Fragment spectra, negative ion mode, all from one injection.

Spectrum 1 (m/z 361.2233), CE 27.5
301.2020 100 C16H29O5-
319.2126 48 C16H31O6-
361.2237 42 C18H33O7- (precursor)
59.0137 13 C2H3O2-
85.0294 10 C4H5O2-
129.0920 7 C7H13O2-
273.2069 5 C15H29O4-
-> Composition C18H33O7-; not identified further. Estimated probability 1.00.

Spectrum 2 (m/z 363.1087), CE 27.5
165.0554 100 C9H9O3-
150.0320 77 C8H6O3-•
167.0348 56 C8H7O4-
195.0663 35 C10H11O4-
152.0115 32 C7H4O4-•
123.0450 16 C7H7O2-
363.1083 10 C18H19O8- (precursor)
149.0240 10 C8H5O3-
108.0215 9
164.0478 9
180.0423 9
59.0137 7 C2H3O2-
122.0370 2
-> Composition C18H19O8-; not identified further. Class: Benzene and substituted derivatives. Estimated probability 1.00.

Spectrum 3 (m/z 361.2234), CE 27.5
301.2020 100 C16H29O5-
319.2124 72 C16H31O6-
361.2234 64 C18H33O7- (precursor)
59.0138 30 C2H3O2-
85.0296 12 C4H5O2-
273.2069 9 C15H29O4-
319.1760 5 C15H27O7-
287.1047 4
72.9929 3
269.0916 3
143.1074 3
101.0241 2
256.2962 2
210.0666 2
57.0344 2
-> Composition C18H33O7-; not identified further. Estimated probability 1.00.

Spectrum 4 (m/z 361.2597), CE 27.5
59.0138 100 C2H3O2-
201.1122 6
242.9280 4
313.9943 3
103.9671 3
257.1967 3
355.7930 3
161.9827 3
58.0009 3
-> Composition C19H37O6-; not identified further. Estimated probability 0.96.

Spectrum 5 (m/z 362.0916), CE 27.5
96.9600 100 HO4S-
61.9883 16
137.0244 7 C7H5O3-
362.0924 2 C14H20NO8S- (precursor)
250.1086 2
299.0783 2
-> Best ion formula, uncertain: C14H20NO8S-. Estimated probability 0.73.

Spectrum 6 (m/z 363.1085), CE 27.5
135.0450 100 C8H7O2-
197.0454 43 C9H9O5-
182.0217 30 C8H6O5-•
165.0554 19 C9H9O3-
153.0554 14 C8H9O3-
107.0501 13 C7H7O-
166.9985 6
138.0322 5
363.1089 5 C18H19O8- (precursor)
121.0293 3
59.0137 2
-> Likely formula C18H20O8 ([M-H]-, ion C18H19O8-). Estimated probability 0.98.
Chance of each structure for C18H20O8 [M-H]-: COc1cc(C(=O)O)cc(OC)c1OC(CO)C(O)c1ccc(O)cc1 (in silico): 20%; other: 80%

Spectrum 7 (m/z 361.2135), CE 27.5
59.0138 100 C2H3O2-
301.1924 18 C18H25N2O2-
287.0562 11
272.0331 2
139.0766 2
228.0426 2
-> Composition C20H29N2O4-; not identified further. Estimated probability 0.97.

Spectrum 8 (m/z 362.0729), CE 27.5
61.9883 100
137.0242 56 C7H5O3-
299.0771 14
93.0343 8 C6H5O-
-> The ion is best explained as C13H16NO11-.

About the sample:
Species named by the depositors: Selaginella moellendorffii
Mass spectrometer: Q Exactive
Data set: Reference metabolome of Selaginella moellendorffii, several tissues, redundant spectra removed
